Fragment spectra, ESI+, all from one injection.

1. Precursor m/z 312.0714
Very strong (>50%):
133.0286 [C8H5O2+]; 179.0340 [C9H7O4+]
Strong (20-50%):
295.0450 [C13H11O8+ loss of NH3]
Medium (5-20%):
105.0340 [C7H5O+]; 123.0442 [C7H7O2+]; 151.0388 [C8H7O3+]; 161.0234 [C9H5O3+]; 277.0345 [C13H9O7+ loss of H2O + NH3]
Weak (<5%):
77.0393 [C6H5+]; 107.0496 [C7H7O+]
Identity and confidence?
The ion is C13H14NO8+. Confidence 1.00.

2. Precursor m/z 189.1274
Very strong (>50%):
171.1170 [C13H15+ loss of H2O]; 189.1276 [C13H17O+ (precursor)]
Strong (20-50%):
145.1013 [C11H13+ loss of C2H4O]; 147.1170 [C11H15+ loss of C2H2O]; 156.0936 [C12H12+•]
Medium (5-20%):
105.0701 [C8H9+ loss of C5H8O]; 119.0860 [C9H11+ loss of C4H6O]; 147.0807 [C10H11O+ loss of C3H6]; 159.1170 [C12H15+ loss of CH2O]
Weak (<5%):
69.0344 [C4H5O+]; 133.0645 [C9H9O+ loss of C4H8]; 143.0852 [C11H11+ loss of C2H6O]; 174.1047; 179.8801
Annotation?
The ion is C13H17O+. Confidence 1.00.

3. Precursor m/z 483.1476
Very strong (>50%):
483.1476 [C20H28NaO12+ (precursor)]
Medium (5-20%):
234.0863 [C11H15NaO4+•]; 235.0938 [C11H16NaO4+]; 397.1504 [C19H25O9+ loss of CH3NaO3]; 439.1573 [C19H28NaO10+ loss of CO2]
Weak (<5%):
219.0624 [C10H12NaO4+]; 227.0537 [C8H12NaO6+]; 271.0422 [C9H12NaO8+]
What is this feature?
C20H28NaO12+; most likely C20H28O12 as [M+Na]+. No structure assigned. Confidence 0.98.
Possible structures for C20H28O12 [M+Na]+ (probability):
COc1cc(CCCO)cc(OC)c1OC1OC(COC(=O)CC(=O)O)C(O)C(O)C1O (in silico) 15%
other 85%

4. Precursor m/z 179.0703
Very strong (>50%):
105.0340 [C7H5O+ loss of C3H6O2]
Strong (20-50%):
123.0445 [C7H7O2+ loss of C3H4O]; 179.0708 [C10H11O3+ (precursor)]
Medium (5-20%):
57.0344 [C3H5O+]; 79.0549 [C6H7+]
Best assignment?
The ion is C10H11O3+. Confidence 1.00.
Possible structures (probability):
oxiran-2-ylmethyl benzoate, O=C(OCC1CO1)c1ccccc1 as [M+H]+ 8%
2,3-dihydroxypropyl benzoate, O=C(OCC(O)CO)c1ccccc1 as [M+H-H2O]+ 5%
O=C(OCC=CO)c1ccccc1 as [M+H]+ (in silico) 3%
other 84%

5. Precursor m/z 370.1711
Very strong (>50%):
159.1017 [C8H15O3+]; 177.1123 [C8H17O4+]
Strong (20-50%):
57.0707 [C4H9+]; 85.0654 [C5H9O+]
Medium (5-20%):
103.0760 [C5H11O2+]; 141.0183 [C6H5O4+]; 335.1334
Which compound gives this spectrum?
C14H28NO10+; most likely C14H24O10 as [M+NH4]+. No structure assigned. Confidence 0.99.

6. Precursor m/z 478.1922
Very strong (>50%):
213.1123 [C11H17O4+]
Strong (20-50%):
167.0701 [C9H11O3+]
Medium (5-20%):
85.0290 [C4H5O2+]; 97.0289 [C5H5O2+]; 105.0186 [C3H5O4+]; 107.0496 [C7H7O+]; 127.0392 [C6H7O3+]; 163.0756 [C10H11O2+]; 195.1020 [C11H15O3+]; 303.1233 [C17H19O5+]; 321.1342 [C17H21O6+]
Weak (<5%):
69.0341; 81.0341 [C5H5O+]; 87.0085; 109.0289 [C6H5O2+]; 159.0289; 248.0770 [C9H14NO7+]; 279.1206
What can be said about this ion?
C20H32NO12+; most likely C20H28O12 as [M+NH4]+. No structure assigned. Confidence 1.00.
Possible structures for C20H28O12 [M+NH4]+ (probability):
COc1cc(CCCO)cc(OC)c1OC1OC(COC(=O)CC(=O)O)C(O)C(O)C1O (in silico) 13%
other 87%

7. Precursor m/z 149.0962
Very strong (>50%):
91.0546 [C7H7+ loss of C3H6O]; 105.0704 [C8H9+ loss of C2H4O]; 121.1019 [C9H13+ loss of CO]; 149.0965 [C10H13O+ (precursor)]
What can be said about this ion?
C10H13O+; most likely C10H12O as [M+H]+. No structure assigned. Confidence 0.91.

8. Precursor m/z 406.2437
Very strong (>50%):
163.1482 [C12H19+]; 173.1326 [C13H17+]; 191.1430 [C13H19O+]
Strong (20-50%):
107.0859 [C8H11+]; 121.1015 [C9H13+]; 133.1014 [C10H13+]; 135.1168 [C10H15+]; 209.1538 [C13H21O2+]
Medium (5-20%):
55.0550 [C4H7+]; 69.0342 [C4H5O+]; 69.0707 [C5H9+]; 85.0291 [C4H5O2+]; 91.0545 [C7H7+]; 95.0859 [C7H11+]; 97.0652 [C6H9O+]; 108.0928; 109.1016 [C8H13+]; 119.0857 [C9H11+]; 123.0798 [C8H11O+]; 123.1174 [C9H15+]; 127.0393 [C6H7O3+]; 131.0858 [C10H11+]; 135.0804 [C9H11O+]; 137.0959 [C9H13O+]; 145.1016 [C11H13+]; 147.1168 [C11H15+]; 149.1327 [C11H17+]; 216.0876 [C9H14NO5+]; 227.0923; 227.1641 [C13H23O3+]
Weak (<5%):
72.0204; 91.8918; 105.0697 [C8H9+]; 204.9566; 338.0595; 397.3672
Identity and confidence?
C19H36NO8+; most likely C19H32O8 as [M+NH4]+. No structure assigned. Class: Prenol lipids. Confidence 0.97.

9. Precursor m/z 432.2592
Very strong (>50%):
207.1383 [C13H19O2+]
Medium (5-20%):
85.0657 [C5H9O+]; 95.0861 [C7H11+]; 113.0602 [C6H9O2+]; 123.0809 [C8H11O+]; 135.1169 [C10H15+]; 149.0964 [C10H13O+]; 161.1327 [C12H17+]; 189.1275 [C13H17O+]; 225.1484 [C13H21O3+]; 432.2595 [C21H38NO8+ (precursor)]
Weak (<5%):
119.0862; 147.1171 [C11H15+]; 163.1120 [C11H15O+]
Annotation?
C21H38NO8+; most likely C21H34O8 as [M+NH4]+. No structure assigned. Confidence 0.95.

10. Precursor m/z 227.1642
Very strong (>50%):
99.0810 [C6H11O+]; 209.1539 [C13H21O2+ loss of H2O]
Strong (20-50%):
107.0862 [C8H11+]; 121.1016 [C9H13+]; 133.1014 [C10H13+ loss of C3H10O3]; 149.0964 [C10H13O+ loss of C3H10O2]; 173.1328 [C13H17+ loss of 3 H2O]; 191.1433 [C13H19O+ loss of 2 H2O]
Medium (5-20%):
55.0552 [C4H7+]; 81.0707 [C6H9+]; 83.0136 [C4H3O2+]; 83.0498 [C5H7O+]; 85.0655 [C5H9O+]; 93.0705 [C7H9+]; 95.0862 [C7H11+]; 97.0654 [C6H9O+]; 99.0445 [C5H7O2+]; 101.0603 [C5H9O2+]; 109.0654 [C7H9O+]; 109.1017 [C8H13+]; 111.0809 [C7H11O+]; 119.0861 [C9H11+]; 123.1171 [C9H15+]; 125.0965 [C8H13O+]; 131.0857 [C10H11+ loss of C3H12O3]; 135.0808; 135.1166 [C10H15+ loss of C3H8O3]; 137.0961 [C9H13O+ loss of C4H10O2]; 139.0754 [C8H11O2+ loss of C5H12O]; 139.1121 [C9H15O+ loss of C4H8O2]; 149.1324 [C11H17+ loss of C2H6O3]; 151.1119 [C10H15O+ loss of C3H8O2]; 153.0910 [C9H13O2+ loss of C4H10O]; 163.1482 [C12H19+ loss of CH2O2 + H2O]; 181.1590 [C12H21O+ loss of CH2O2]
Weak (<5%):
105.0702 [C8H9+]
Which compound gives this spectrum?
The ion is C13H23O3+. Confidence 1.00.

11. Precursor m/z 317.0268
Very strong (>50%):
317.0269 [C13H10NaO8+ (precursor)]
Medium (5-20%):
201.0160 [C9H6NaO4+]
Weak (<5%):
193.8295; 205.1681; 299.0160
Best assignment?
The ion is C13H10NaO8+. Confidence 0.92.

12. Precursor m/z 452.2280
Very strong (>50%):
207.1016 [C12H15O3+]
Strong (20-50%):
161.0597 [C10H9O2+]; 163.0754 [C10H11O2+]; 167.0703 [C9H11O3+]; 181.0860 [C10H13O3+]; 189.0911 [C12H13O2+]; 191.0703 [C11H11O3+]; 209.0809 [C11H13O4+]; 361.1646 [C20H25O6+ loss of C3H9NO2]
Medium (5-20%):
103.0546 [C8H7+]; 107.0496 [C7H7O+]; 121.0652 [C8H9O+]; 131.0494 [C9H7O+]; 149.0599 [C9H9O2+]; 161.0960 [C11H13O+]; 175.0753 [C11H11O2+]; 177.0547 [C10H9O3+]; 179.0703 [C10H11O3+]; 180.0783; 192.0781 [C11H12O3+•]; 219.1016 [C13H15O3+]; 341.1377; 343.1534; 373.1648 [C21H25O6+ loss of C2H9NO2]; 452.2280 [C23H34NO8+ (precursor)]
Weak (<5%):
135.0808; 137.0595; 151.0755; 153.0908; 285.1114
Best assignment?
The ion is C23H34NO8+. Confidence 0.97.

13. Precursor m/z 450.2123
Very strong (>50%):
209.0810 [C11H13O4+]
Strong (20-50%):
119.0495 [C8H7O+]; 149.0600 [C9H9O2+]; 151.0753 [C9H11O2+]; 161.0597 [C10H9O2+]; 167.0702 [C9H11O3+]; 179.0705 [C10H11O3+]; 191.0707 [C11H11O3+]; 205.0863 [C12H13O3+]; 235.0966 [C13H15O4+]
Medium (5-20%):
91.0549 [C7H7+]; 93.0341 [C6H5O+]; 105.0339 [C7H5O+]; 109.0651 [C7H9O+]; 121.0650 [C8H9O+]; 131.0495 [C9H7O+]; 133.0653 [C9H9O+]; 147.0441 [C9H7O2+]; 153.0910 [C9H13O2+]; 175.0756 [C11H11O2+]; 177.0549 [C10H9O3+]; 180.0779; 181.0860 [C10H13O3+]; 187.0755 [C12H11O2+]; 192.0782; 210.0892; 371.1486; 450.2115 [C23H32NO8+ (precursor)]
Weak (<5%):
93.0703; 103.0545; 106.0418; 125.0602 [C7H9O2+]; 159.0802; 163.0753; 182.0941; 341.1381
Which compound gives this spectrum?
The ion is C23H32NO8+. Confidence 0.95.

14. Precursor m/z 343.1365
Very strong (>50%):
181.0836 [C8H14NaO3+]; 343.1365 [C14H24NaO8+ (precursor)]
Weak (<5%):
185.0421 [C6H10NaO5+]
What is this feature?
The ion is C14H24NaO8+. Confidence 0.98.

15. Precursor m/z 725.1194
Very strong (>50%):
287.0551 [C15H11O6+]
Medium (5-20%):
85.0290 [C4H5O2+]; 113.0237 [C5H5O3+]; 159.0289 [C6H7O5+]; 463.0873 [C21H19O12+]
Weak (<5%):
131.0345
Best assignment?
C30H29O21+ fits the precursor and fragments; [M+H]+ of C30H28O21. Structure not assigned.

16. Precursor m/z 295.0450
Very strong (>50%):
133.0286 [C8H5O2+]
Strong (20-50%):
105.0339 [C7H5O+]; 179.0340 [C9H7O4+]
Medium (5-20%):
77.0393 [C6H5+]; 123.0443 [C7H7O2+]; 151.0390 [C8H7O3+]; 161.0233 [C9H5O3+]
Weak (<5%):
107.0497
What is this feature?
The ion is C13H11O8+. Confidence 0.98.

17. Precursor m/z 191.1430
Very strong (>50%):
133.1015 [C10H13+ loss of C3H6O]; 147.1170 [C11H15+ loss of C2H4O]; 149.0961 [C10H13O+ loss of C3H6]; 191.1432 [C13H19O+ (precursor)]
Strong (20-50%):
95.0860 [C7H11+ loss of C6H8O]; 105.0705 [C8H9+ loss of C5H10O]; 107.0859 [C8H11+ loss of C5H8O]; 121.1015 [C9H13+ loss of C4H6O]; 131.0858 [C10H11+ loss of C3H8O]; 135.0807 [C9H11O+ loss of C4H8]; 173.1331 [C13H17+ loss of H2O]
Medium (5-20%):
55.0551 [C4H7+]; 61.9158; 69.0343 [C4H5O+]; 69.0707 [C5H9+]; 79.0549 [C6H7+]; 81.0706 [C6H9+]; 93.0707 [C7H9+ loss of C6H10O]; 95.0500 [C6H7O+ loss of C7H12]; 109.0653 [C7H9O+ loss of C6H10]; 109.1017 [C8H13+ loss of C5H6O]; 119.0858 [C9H11+ loss of C4H8O]; 121.0652 [C8H9O+ loss of C5H10]; 135.1173 [C10H15+ loss of C3H4O]; 145.1017 [C11H13+ loss of C2H6O]; 149.1325 [C11H17+ loss of C2H2O]; 158.1097; 163.1488 [C12H19+ loss of CO]
Weak (<5%):
51.9232
Annotation?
The ion is C13H19O+. Confidence 1.00.

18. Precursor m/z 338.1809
Very strong (>50%):
85.0654 [C5H9O+]; 141.0911 [C8H13O2+]; 159.1017 [C8H15O3+]
Medium (5-20%):
95.0861 [C7H11+]; 123.0809 [C8H11O+]
What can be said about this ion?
C14H28NO8+; most likely C14H24O8 as [M+NH4]+. No structure assigned. Confidence 0.98.
